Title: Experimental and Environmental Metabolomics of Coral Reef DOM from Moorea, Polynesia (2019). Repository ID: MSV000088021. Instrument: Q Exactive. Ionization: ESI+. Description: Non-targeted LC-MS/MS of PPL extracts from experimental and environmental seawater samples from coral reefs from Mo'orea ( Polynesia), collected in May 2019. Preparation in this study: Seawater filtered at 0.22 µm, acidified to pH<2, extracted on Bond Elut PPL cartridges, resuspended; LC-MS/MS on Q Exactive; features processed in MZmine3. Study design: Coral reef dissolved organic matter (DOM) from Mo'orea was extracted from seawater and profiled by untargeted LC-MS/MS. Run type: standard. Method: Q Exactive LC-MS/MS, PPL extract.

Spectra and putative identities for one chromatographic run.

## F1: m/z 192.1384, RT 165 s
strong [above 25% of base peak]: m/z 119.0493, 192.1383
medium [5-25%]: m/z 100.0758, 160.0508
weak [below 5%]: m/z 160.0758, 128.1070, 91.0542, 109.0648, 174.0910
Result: Composition C12H18NO+; not identified further. Likely class: Benzene and substituted derivatives.
Assigned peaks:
  100.0758 = C5H10NO+ (C7H8 lost)
  119.0493 = C8H7O+ (C4H11N lost)
  192.1383 = C12H18NO+ precursor

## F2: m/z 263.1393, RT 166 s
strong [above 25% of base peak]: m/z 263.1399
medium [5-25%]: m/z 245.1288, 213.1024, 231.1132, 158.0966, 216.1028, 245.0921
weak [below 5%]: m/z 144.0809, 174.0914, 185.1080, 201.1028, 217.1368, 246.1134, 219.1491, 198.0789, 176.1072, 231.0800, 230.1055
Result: Composition C14H19N2O3+; not identified further.
Assigned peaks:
  144.0809 = C10H10N+
  158.0966 = C11H12N+
  174.0914 = C11H12NO+ (C3H7NO2 lost)
  176.1072 = C11H14NO+ (C3H5NO2 lost)
  185.1080 = C12H13N2+ (C2H6O3 lost)
  201.1028 = C12H13N2O+ (C2H6O2 lost)
  213.1024 = C13H13N2O+ (CH6O2 lost)
  216.1028 = C13H14NO2+ (CH5NO lost)
  219.1491 = C13H19N2O+ (CO2 lost)
  231.1132 = C13H15N2O2+ (CH4O lost)
  245.1288 = C14H17N2O2+ (H2O lost)
  246.1134 = C14H16NO3+ (NH3 lost)
  263.1399 = C14H19N2O3+ precursor

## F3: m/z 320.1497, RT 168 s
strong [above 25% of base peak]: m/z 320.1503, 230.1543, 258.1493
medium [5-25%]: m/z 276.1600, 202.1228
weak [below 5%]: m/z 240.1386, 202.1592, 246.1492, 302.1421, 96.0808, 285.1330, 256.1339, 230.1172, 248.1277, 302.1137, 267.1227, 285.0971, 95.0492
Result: C17H22NO5+; most likely C17H21NO5 as [M+H]+. No structure assigned.
Assigned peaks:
  202.1228 = C13H16NO+
  202.1592 = C14H20N+
  230.1543 = C15H20NO+ (C2H2O4 lost)
  240.1386 = C16H18NO+ (CH4O4 lost)
  246.1492 = C15H20NO2+ (C2H2O3 lost)
  258.1493 = C16H20NO2+ (CH2O3 lost)
  276.1600 = C16H22NO3+ (CO2 lost)
  320.1503 = C17H22NO5+ precursor

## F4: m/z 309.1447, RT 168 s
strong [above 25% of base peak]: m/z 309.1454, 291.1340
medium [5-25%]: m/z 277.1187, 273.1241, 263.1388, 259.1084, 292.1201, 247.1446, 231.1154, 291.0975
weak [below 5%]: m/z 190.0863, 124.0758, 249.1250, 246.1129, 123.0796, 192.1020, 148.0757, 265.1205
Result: Composition C15H21N2O5+; not identified further.
Assigned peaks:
  124.0758 = C7H10NO+
  148.0757 = C9H10NO+
  190.0863 = C11H12NO2+
  192.1020 = C11H14NO2+
  246.1129 = C14H16NO3+ (CH5NO2 lost)
  247.1446 = C14H19N2O2+ (CH2O3 lost)
  259.1084 = C14H15N2O3+ (CH6O2 lost)
  263.1388 = C14H19N2O3+ (CH2O2 lost)
  273.1241 = C15H17N2O3+ (2 H2O lost)
  277.1187 = C14H17N2O4+ (CH4O lost)
  291.1340 = C15H19N2O4+ (H2O lost)
  309.1454 = C15H21N2O5+ precursor

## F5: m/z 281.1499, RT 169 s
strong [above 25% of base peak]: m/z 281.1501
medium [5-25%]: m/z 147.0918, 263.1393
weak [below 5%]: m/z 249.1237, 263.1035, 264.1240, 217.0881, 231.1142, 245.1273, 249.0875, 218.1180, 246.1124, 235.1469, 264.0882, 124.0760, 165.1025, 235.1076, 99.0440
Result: Composition C14H21N2O4+; not identified further.
Assigned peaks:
  124.0760 = C7H10NO+
  147.0918 = C9H11N2+
  218.1180 = C13H16NO2+ (CH5NO2 lost)
  246.1124 = C14H16NO3+ (H2O + NH3 lost)
  249.1237 = C13H17N2O3+ (CH4O lost)
  263.1393 = C14H19N2O3+ (H2O lost)
  264.1240 = C14H18NO4+ (NH3 lost)
  281.1501 = C14H21N2O4+ precursor

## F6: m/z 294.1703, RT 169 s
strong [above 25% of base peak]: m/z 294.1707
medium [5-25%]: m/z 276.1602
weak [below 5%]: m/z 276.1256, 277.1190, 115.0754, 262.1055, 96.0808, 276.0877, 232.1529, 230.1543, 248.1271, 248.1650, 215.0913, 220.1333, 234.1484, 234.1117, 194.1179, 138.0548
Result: Composition C16H24NO4+; not identified further.
Assigned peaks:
  96.0808 = C6H10N+
  115.0754 = C6H11O2+
  138.0548 = C7H8NO2+
  194.1179 = C11H16NO2+
  220.1333 = C13H18NO2+ (C3H6O2 lost)
  230.1543 = C15H20NO+ (CH2O2 + H2O lost)
  234.1117 = C13H16NO3+ (C3H8O lost)
  234.1484 = C14H20NO2+ (C2H4O2 lost)
  248.1650 = C15H22NO2+ (CH2O2 lost)
  276.1602 = C16H22NO3+ (H2O lost)
  294.1707 = C16H24NO4+ precursor

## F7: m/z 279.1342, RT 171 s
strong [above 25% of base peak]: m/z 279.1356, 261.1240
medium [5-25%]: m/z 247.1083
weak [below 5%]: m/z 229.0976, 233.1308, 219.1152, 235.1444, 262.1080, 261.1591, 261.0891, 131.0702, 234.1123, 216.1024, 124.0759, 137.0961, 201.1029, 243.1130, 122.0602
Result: Composition C14H19N2O4+; not identified further.
Assigned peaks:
  122.0602 = C7H8NO+
  124.0759 = C7H10NO+
  131.0702 = C6H11O3+
  137.0961 = C9H13O+
  201.1029 = C12H13N2O+ (C2H6O3 lost)
  216.1024 = C13H14NO2+ (CH5NO2 lost)
  229.0976 = C13H13N2O2+ (CH6O2 lost)
  234.1123 = C13H16NO3+ (CH3NO lost)
  235.1444 = C13H19N2O2+ (CO2 lost)
  243.1130 = C14H15N2O2+ (2 H2O lost)
  247.1083 = C13H15N2O3+ (CH4O lost)
  261.1240 = C14H17N2O3+ (H2O lost)
  262.1080 = C14H16NO4+ (NH3 lost)
  279.1356 = C14H19N2O4+ precursor

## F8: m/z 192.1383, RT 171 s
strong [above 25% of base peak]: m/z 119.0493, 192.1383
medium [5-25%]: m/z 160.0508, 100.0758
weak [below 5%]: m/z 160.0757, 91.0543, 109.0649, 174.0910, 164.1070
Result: Composition C12H18NO+; not identified further. Likely class: Benzene and substituted derivatives.
Assigned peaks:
  100.0758 = C5H10NO+ (C7H8 lost)
  119.0493 = C8H7O+ (C4H11N lost)
  192.1383 = C12H18NO+ precursor

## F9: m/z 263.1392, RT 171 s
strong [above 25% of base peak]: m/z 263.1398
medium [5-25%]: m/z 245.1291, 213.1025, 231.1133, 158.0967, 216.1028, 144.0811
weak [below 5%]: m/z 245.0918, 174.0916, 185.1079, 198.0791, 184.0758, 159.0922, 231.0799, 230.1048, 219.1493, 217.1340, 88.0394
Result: Composition C14H19N2O3+; not identified further.
Assigned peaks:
  88.0394 = C3H6NO2+
  144.0811 = C10H10N+
  158.0967 = C11H12N+
  159.0922 = C10H11N2+
  174.0916 = C11H12NO+ (C3H7NO2 lost)
  184.0758 = C12H10NO+ (C2H9NO2 lost)
  185.1079 = C12H13N2+ (C2H6O3 lost)
  198.0791 = C12H10N2O+•
  213.1025 = C13H13N2O+ (CH6O2 lost)
  216.1028 = C13H14NO2+ (CH5NO lost)
  217.1340 = C13H17N2O+ (CH2O2 lost)
  219.1493 = C13H19N2O+ (CO2 lost)
  231.1133 = C13H15N2O2+ (CH4O lost)
  245.1291 = C14H17N2O2+ (H2O lost)
  263.1398 = C14H19N2O3+ precursor

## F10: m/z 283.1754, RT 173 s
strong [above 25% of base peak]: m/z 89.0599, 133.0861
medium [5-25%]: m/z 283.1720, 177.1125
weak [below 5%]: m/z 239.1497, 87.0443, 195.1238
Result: [M+H]+ of Hexaethylene glycol (C12H26O7); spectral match. OCCOCCOCCOCCOCCOCCO. (Organooxygen compounds).
Assigned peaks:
  87.0443 = C4H7O2+
  89.0599 = C4H9O2+
  133.0861 = C6H13O3+
  177.1125 = C8H17O4+
  195.1238 = C8H19O5+ (C4H8O2 lost)
  239.1497 = C10H23O6+ (C2H4O lost)

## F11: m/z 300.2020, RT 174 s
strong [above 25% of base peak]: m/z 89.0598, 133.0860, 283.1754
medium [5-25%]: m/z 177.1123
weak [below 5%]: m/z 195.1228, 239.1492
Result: Best structure, with high confidence: Hexaethylene glycol, OCCOCCOCCOCCOCCOCCO (C12H26O7, [M+NH4]+). Likely class: Organooxygen compounds.
Assigned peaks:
  89.0598 = C4H9O2+
  133.0860 = C6H13O3+
  283.1754 = C12H27O7+ (NH3 lost)
Possible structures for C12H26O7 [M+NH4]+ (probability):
  Hexaethylene glycol, OCCOCCOCCOCCOCCOCCO 0.95
  other 0.05

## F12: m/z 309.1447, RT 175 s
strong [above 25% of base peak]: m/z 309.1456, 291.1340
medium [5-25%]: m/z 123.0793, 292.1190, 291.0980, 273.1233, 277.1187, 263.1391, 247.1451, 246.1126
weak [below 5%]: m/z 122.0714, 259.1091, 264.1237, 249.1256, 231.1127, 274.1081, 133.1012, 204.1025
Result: Composition C15H21N2O5+; not identified further.
Assigned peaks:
  133.1012 = C10H13+
  204.1025 = C12H14NO2+
  231.1127 = C13H15N2O2+ (C2H6O3 lost)
  246.1126 = C14H16NO3+ (CH5NO2 lost)
  247.1451 = C14H19N2O2+ (CH2O3 lost)
  263.1391 = C14H19N2O3+ (CH2O2 lost)
  264.1237 = C14H18NO4+ (CH3NO lost)
  273.1233 = C15H17N2O3+ (2 H2O lost)
  274.1081 = C15H16NO4+ (H2O + NH3 lost)
  277.1187 = C14H17N2O4+ (CH4O lost)
  291.1340 = C15H19N2O4+ (H2O lost)
  292.1190 = C15H18NO5+ (NH3 lost)
  309.1456 = C15H21N2O5+ precursor

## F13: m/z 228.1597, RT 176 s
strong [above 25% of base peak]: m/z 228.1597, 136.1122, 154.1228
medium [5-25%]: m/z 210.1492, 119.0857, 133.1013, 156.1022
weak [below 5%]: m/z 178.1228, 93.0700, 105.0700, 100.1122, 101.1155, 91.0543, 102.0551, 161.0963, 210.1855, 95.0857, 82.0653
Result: C12H22NO3+; most likely C12H21NO3 as [M+H]+. No structure assigned.
Assigned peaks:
  82.0653 = C5H8N+
  91.0543 = C7H7+
  93.0700 = C7H9+
  95.0857 = C7H11+
  100.1122 = C6H14N+
  102.0551 = C4H8NO2+
  105.0700 = C8H9+
  119.0857 = C9H11+
  133.1013 = C10H13+ (C2H9NO3 lost)
  136.1122 = C9H14N+ (C3H8O3 lost)
  154.1228 = C9H16NO+ (C3H6O2 lost)
  156.1022 = C8H14NO2+ (C4H8O lost)
  161.0963 = C11H13O+ (CH9NO2 lost)
  178.1228 = C11H16NO+ (CH6O2 lost)
  210.1492 = C12H20NO2+ (H2O lost)
  228.1597 = C12H22NO3+ precursor

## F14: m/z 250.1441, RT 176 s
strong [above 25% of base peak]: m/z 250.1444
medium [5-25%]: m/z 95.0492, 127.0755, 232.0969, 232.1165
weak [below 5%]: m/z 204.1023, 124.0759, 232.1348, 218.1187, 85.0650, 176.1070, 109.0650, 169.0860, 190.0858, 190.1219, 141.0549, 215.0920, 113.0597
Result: Composition C14H20NO3+; not identified further.
Assigned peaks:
  85.0650 = C5H9O+
  95.0492 = C6H7O+
  109.0650 = C7H9O+
  113.0597 = C6H9O2+
  124.0759 = C7H10NO+
  127.0755 = C7H11O2+
  141.0549 = C7H9O3+
  169.0860 = C9H13O3+ (C5H7N lost)
  176.1070 = C11H14NO+ (C3H6O2 lost)
  190.0858 = C11H12NO2+ (C3H8O lost)
  190.1219 = C12H16NO+ (C2H4O2 lost)
  204.1023 = C12H14NO2+ (C2H6O lost)
  218.1187 = C13H16NO2+ (CH4O lost)
  250.1444 = C14H20NO3+ precursor

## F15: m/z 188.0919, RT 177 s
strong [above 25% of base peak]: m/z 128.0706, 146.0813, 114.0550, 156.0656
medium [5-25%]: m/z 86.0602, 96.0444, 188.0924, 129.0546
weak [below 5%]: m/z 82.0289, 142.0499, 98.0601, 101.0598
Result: C8H14NO4+; most likely C8H13NO4 as [M+H]+. No structure assigned.
Assigned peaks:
  82.0289 = C4H4NO+
  86.0602 = C4H8NO+
  96.0444 = C5H6NO+ (C3H8O3 lost)
  114.0550 = C5H8NO2+ (C3H6O2 lost)
  128.0706 = C6H10NO2+ (C2H4O2 lost)
  129.0546 = C6H9O3+ (C2H5NO lost)
  146.0813 = C6H12NO3+ (C2H2O lost)
  156.0656 = C7H10NO3+ (CH4O lost)
  188.0924 = C8H14NO4+ precursor
Possible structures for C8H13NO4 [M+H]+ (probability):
  methyl (2S,4R)-1-acetyl-4-hydroxypyrrolidine-2-carboxylate, COC(=O)C1CC(O)CN1C(C)=O 0.09
  methyl (Z)-2-acetamido-4-methoxybut-2-enoate, COCC=C(NC(C)=O)C(=O)OC 0.06
  other 0.85

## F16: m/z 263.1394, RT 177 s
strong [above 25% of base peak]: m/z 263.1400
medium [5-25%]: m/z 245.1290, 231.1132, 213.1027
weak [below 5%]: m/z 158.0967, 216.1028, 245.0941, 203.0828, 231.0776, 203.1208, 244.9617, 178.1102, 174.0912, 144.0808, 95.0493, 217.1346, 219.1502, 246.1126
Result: Composition C14H19N2O3+; not identified further.
Assigned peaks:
  95.0493 = C6H7O+
  144.0808 = C10H10N+
  158.0967 = C11H12N+
  174.0912 = C11H12NO+ (C3H7NO2 lost)
  213.1027 = C13H13N2O+ (CH6O2 lost)
  216.1028 = C13H14NO2+ (CH5NO lost)
  217.1346 = C13H17N2O+ (CH2O2 lost)
  219.1502 = C13H19N2O+ (CO2 lost)
  231.1132 = C13H15N2O2+ (CH4O lost)
  245.1290 = C14H17N2O2+ (H2O lost)
  246.1126 = C14H16NO3+ (NH3 lost)
  263.1400 = C14H19N2O3+ precursor

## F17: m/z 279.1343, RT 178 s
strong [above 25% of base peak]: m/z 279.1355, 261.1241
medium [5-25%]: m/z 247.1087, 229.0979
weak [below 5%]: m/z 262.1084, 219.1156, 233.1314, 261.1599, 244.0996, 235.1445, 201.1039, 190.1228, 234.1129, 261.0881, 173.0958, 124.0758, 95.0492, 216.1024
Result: Composition C14H19N2O4+; not identified further.
Assigned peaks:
  95.0492 = C6H7O+
  124.0758 = C7H10NO+
  173.0958 = C12H13O+
  190.1228 = C12H16NO+ (C2H3NO3 lost)
  216.1024 = C13H14NO2+ (CH5NO2 lost)
  229.0979 = C13H13N2O2+ (CH6O2 lost)
  234.1129 = C13H16NO3+ (CH3NO lost)
  235.1445 = C13H19N2O2+ (CO2 lost)
  247.1087 = C13H15N2O3+ (CH4O lost)
  261.1241 = C14H17N2O3+ (H2O lost)
  262.1084 = C14H16NO4+ (NH3 lost)
  279.1355 = C14H19N2O4+ precursor

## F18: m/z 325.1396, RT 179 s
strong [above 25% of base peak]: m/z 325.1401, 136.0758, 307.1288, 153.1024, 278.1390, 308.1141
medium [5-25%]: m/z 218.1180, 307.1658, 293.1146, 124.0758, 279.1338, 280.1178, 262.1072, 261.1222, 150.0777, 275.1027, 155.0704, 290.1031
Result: Composition C15H21N2O6+; not identified further.
Assigned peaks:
  124.0758 = C7H10NO+
  136.0758 = C8H10NO+
  153.1024 = C8H13N2O+
  155.0704 = C8H11O3+
  218.1180 = C13H16NO2+
  262.1072 = C14H16NO4+ (CH5NO2 lost)
  275.1027 = C14H15N2O4+ (CH6O2 lost)
  279.1338 = C14H19N2O4+ (CH2O2 lost)
  280.1178 = C14H18NO5+ (CH3NO lost)
  290.1031 = C15H16NO5+ (H2O + NH3 lost)
  307.1288 = C15H19N2O5+ (H2O lost)
  308.1141 = C15H18NO6+ (NH3 lost)
  325.1401 = C15H21N2O6+ precursor

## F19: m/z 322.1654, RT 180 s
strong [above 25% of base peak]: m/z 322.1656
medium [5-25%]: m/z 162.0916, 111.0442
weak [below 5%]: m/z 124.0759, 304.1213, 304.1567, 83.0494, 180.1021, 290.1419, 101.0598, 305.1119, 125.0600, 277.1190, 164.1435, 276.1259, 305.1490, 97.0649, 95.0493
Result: Composition C17H24NO5+; not identified further.
Assigned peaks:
  83.0494 = C5H7O+
  95.0493 = C6H7O+
  97.0649 = C6H9O+
  101.0598 = C5H9O2+
  111.0442 = C6H7O2+
  124.0759 = C7H10NO+
  125.0600 = C7H9O2+
  162.0916 = C10H12NO+
  164.1435 = C11H18N+
  180.1021 = C10H14NO2+
  322.1656 = C17H24NO5+ precursor

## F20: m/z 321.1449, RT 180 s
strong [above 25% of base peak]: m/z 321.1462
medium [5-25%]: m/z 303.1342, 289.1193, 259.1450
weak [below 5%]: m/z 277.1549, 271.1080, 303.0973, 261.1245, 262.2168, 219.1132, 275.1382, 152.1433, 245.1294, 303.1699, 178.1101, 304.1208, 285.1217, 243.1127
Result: Composition C16H21N2O5+; not identified further.
Assigned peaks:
  152.1433 = C10H18N+
  178.1101 = C10H14N2O+•
  219.1132 = C12H15N2O2+
  243.1127 = C14H15N2O2+ (C2H6O3 lost)
  245.1294 = C14H17N2O2+ (C2H4O3 lost)
  259.1450 = C15H19N2O2+ (CH2O3 lost)
  261.1245 = C14H17N2O3+ (C2H4O2 lost)
  271.1080 = C15H15N2O3+ (CH6O2 lost)
  277.1549 = C15H21N2O3+ (CO2 lost)
  289.1193 = C15H17N2O4+ (CH4O lost)
  303.1342 = C16H19N2O4+ (H2O lost)
  321.1462 = C16H21N2O5+ precursor

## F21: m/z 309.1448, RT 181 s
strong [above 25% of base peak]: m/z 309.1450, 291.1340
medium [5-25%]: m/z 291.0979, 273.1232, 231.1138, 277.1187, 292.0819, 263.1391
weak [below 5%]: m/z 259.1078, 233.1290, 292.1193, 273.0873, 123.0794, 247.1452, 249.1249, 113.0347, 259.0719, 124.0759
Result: Composition C15H21N2O5+; not identified further.
Assigned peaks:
  113.0347 = C4H5N2O2+
  124.0759 = C7H10NO+
  231.1138 = C13H15N2O2+ (C2H6O3 lost)
  233.1290 = C13H17N2O2+ (C2H4O3 lost)
  247.1452 = C14H19N2O2+ (CH2O3 lost)
  259.1078 = C14H15N2O3+ (CH6O2 lost)
  263.1391 = C14H19N2O3+ (CH2O2 lost)
  273.1232 = C15H17N2O3+ (2 H2O lost)
  277.1187 = C14H17N2O4+ (CH4O lost)
  291.1340 = C15H19N2O4+ (H2O lost)
  309.1450 = C15H21N2O5+ precursor

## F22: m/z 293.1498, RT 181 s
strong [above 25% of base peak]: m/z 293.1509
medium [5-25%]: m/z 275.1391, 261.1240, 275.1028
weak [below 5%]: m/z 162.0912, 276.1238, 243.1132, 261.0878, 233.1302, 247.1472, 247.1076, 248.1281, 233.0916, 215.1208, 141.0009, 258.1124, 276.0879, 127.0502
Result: Composition C15H21N2O4+; not identified further.
Assigned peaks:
  127.0502 = C5H7N2O2+
  162.0912 = C10H12NO+
  233.0916 = C12H13N2O3+ (C3H8O lost)
  243.1132 = C14H15N2O2+ (CH6O2 lost)
  247.1076 = C13H15N2O3+ (C2H6O lost)
  248.1281 = C14H18NO3+ (CH3NO lost)
  258.1124 = C15H16NO3+ (H2O + NH3 lost)
  261.1240 = C14H17N2O3+ (CH4O lost)
  275.1391 = C15H19N2O3+ (H2O lost)
  276.1238 = C15H18NO4+ (NH3 lost)
  293.1509 = C15H21N2O4+ precursor

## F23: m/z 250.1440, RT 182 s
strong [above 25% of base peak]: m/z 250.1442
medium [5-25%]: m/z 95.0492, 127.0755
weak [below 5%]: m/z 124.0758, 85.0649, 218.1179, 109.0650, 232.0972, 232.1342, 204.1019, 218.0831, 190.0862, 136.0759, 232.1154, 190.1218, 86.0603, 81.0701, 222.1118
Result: Composition C14H20NO3+; not identified further.
Assigned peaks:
  85.0649 = C5H9O+
  95.0492 = C6H7O+
  109.0650 = C7H9O+
  124.0758 = C7H10NO+
  127.0755 = C7H11O2+
  136.0759 = C8H10NO+
  190.0862 = C11H12NO2+ (C3H8O lost)
  204.1019 = C12H14NO2+ (C2H6O lost)
  218.1179 = C13H16NO2+ (CH4O lost)
  232.1342 = C14H18NO2+ (H2O lost)
  250.1442 = C14H20NO3+ precursor

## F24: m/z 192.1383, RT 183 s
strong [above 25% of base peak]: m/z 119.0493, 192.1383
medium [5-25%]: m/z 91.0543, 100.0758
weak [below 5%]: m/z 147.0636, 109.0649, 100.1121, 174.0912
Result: Composition C12H18NO+; not identified further. Likely class: Benzene and substituted derivatives.
Assigned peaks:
  91.0543 = C7H7+
  100.0758 = C5H10NO+ (C7H8 lost)
  119.0493 = C8H7O+ (C4H11N lost)
  192.1383 = C12H18NO+ precursor

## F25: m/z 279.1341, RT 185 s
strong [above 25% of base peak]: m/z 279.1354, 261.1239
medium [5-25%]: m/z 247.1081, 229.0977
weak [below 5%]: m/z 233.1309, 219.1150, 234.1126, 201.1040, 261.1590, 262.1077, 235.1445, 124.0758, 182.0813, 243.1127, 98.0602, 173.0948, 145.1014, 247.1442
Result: Composition C14H19N2O4+; not identified further.
Assigned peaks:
  98.0602 = C5H8NO+
  124.0758 = C7H10NO+
  145.1014 = C11H13+
  182.0813 = C9H12NO3+ (C5H7NO lost)
  229.0977 = C13H13N2O2+ (CH6O2 lost)
  234.1126 = C13H16NO3+ (CH3NO lost)
  235.1445 = C13H19N2O2+ (CO2 lost)
  243.1127 = C14H15N2O2+ (2 H2O lost)
  247.1081 = C13H15N2O3+ (CH4O lost)
  261.1239 = C14H17N2O3+ (H2O lost)
  262.1077 = C14H16NO4+ (NH3 lost)
  279.1354 = C14H19N2O4+ precursor

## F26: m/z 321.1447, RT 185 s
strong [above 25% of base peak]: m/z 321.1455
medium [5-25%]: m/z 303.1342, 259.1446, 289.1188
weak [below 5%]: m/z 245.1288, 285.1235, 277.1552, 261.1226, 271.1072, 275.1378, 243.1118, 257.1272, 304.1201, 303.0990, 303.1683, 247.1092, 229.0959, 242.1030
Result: Composition C16H21N2O5+; not identified further.
Assigned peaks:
  242.1030 = C11H16NO5+ (C5H5N lost)
  245.1288 = C14H17N2O2+ (C2H4O3 lost)
  259.1446 = C15H19N2O2+ (CH2O3 lost)
  271.1072 = C15H15N2O3+ (CH6O2 lost)
  277.1552 = C15H21N2O3+ (CO2 lost)
  285.1235 = C16H17N2O3+ (2 H2O lost)
  289.1188 = C15H17N2O4+ (CH4O lost)
  303.1342 = C16H19N2O4+ (H2O lost)
  321.1455 = C16H21N2O5+ precursor

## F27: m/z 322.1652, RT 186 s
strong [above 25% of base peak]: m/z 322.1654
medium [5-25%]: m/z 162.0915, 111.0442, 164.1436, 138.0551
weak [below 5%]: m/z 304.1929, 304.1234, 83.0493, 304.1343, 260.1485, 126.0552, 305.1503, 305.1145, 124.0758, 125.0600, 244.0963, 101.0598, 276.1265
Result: Composition C17H24NO5+; not identified further.
Assigned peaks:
  83.0493 = C5H7O+
  101.0598 = C5H9O2+
  111.0442 = C6H7O2+
  124.0758 = C7H10NO+
  125.0600 = C7H9O2+
  126.0552 = C6H8NO2+
  138.0551 = C7H8NO2+
  162.0915 = C10H12NO+
  164.1436 = C11H18N+
  244.0963 = C14H14NO3+ (C3H10O2 lost)
  322.1654 = C17H24NO5+ precursor

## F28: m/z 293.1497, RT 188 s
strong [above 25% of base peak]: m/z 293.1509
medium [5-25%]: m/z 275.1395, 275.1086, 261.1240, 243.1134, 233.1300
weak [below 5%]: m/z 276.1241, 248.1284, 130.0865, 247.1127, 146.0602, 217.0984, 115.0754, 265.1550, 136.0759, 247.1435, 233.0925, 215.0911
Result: Composition C15H21N2O4+; not identified further. Possibly formed in the source.
Assigned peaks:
  115.0754 = C6H11O2+
  130.0865 = C6H12NO2+
  136.0759 = C8H10NO+
  146.0602 = C9H8NO+
  217.0984 = C12H13N2O2+ (C3H8O2 lost)
  233.0925 = C12H13N2O3+ (C3H8O lost)
  243.1134 = C14H15N2O2+ (CH6O2 lost)
  247.1435 = C14H19N2O2+ (CH2O2 lost)
  248.1284 = C14H18NO3+ (CH3NO lost)
  261.1240 = C14H17N2O3+ (CH4O lost)
  265.1550 = C14H21N2O3+ (CO lost)
  275.1395 = C15H19N2O3+ (H2O lost)
  276.1241 = C15H18NO4+ (NH3 lost)
  293.1509 = C15H21N2O4+ precursor

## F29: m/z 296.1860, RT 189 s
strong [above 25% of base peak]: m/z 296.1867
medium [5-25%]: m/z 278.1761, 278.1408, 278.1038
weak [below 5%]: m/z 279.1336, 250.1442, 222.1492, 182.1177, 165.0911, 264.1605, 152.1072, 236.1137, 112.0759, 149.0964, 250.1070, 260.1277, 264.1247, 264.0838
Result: Composition C16H26NO4+; not identified further.
Assigned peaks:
  112.0759 = C6H10NO+
  149.0964 = C10H13O+
  152.1072 = C9H14NO+
  165.0911 = C10H13O2+
  182.1177 = C10H16NO2+
  222.1492 = C13H20NO2+ (C3H6O2 lost)
  250.1442 = C14H20NO3+ (C2H6O lost)
  264.1605 = C15H22NO3+ (CH4O lost)
  278.1761 = C16H24NO3+ (H2O lost)
  296.1867 = C16H26NO4+ precursor
